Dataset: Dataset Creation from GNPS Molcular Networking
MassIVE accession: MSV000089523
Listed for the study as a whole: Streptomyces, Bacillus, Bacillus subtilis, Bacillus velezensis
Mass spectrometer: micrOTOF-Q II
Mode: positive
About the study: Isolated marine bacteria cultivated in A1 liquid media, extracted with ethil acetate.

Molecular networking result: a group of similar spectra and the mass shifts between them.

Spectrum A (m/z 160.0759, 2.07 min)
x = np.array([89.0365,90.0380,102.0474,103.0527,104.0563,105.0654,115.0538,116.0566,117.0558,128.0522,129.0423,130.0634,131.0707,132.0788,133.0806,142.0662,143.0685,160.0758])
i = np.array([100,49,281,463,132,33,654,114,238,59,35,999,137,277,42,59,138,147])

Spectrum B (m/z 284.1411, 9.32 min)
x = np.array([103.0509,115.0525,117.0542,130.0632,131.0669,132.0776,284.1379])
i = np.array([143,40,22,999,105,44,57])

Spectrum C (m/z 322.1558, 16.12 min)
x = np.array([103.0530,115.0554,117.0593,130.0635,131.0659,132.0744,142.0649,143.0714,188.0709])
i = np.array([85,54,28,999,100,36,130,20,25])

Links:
C = B +C3H2 (38.0147)
B = A +C6H8N2O (124.0652)

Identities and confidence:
B: Putatively cyclo(L-Trp-L-Pro) (C16H17N3O2, [M+H]+): O=C1NC(Cc2c[nH]c3ccccc23)C(=O)N2CCCC12
C: C19H20N3O2+; most likely C19H19N3O2 as [M+H]+. No structure assigned. Likely class: Indoles and derivatives.
A: C10H10NO+; most likely C10H9NO as [M+H]+. No structure assigned. (p = 0.76)
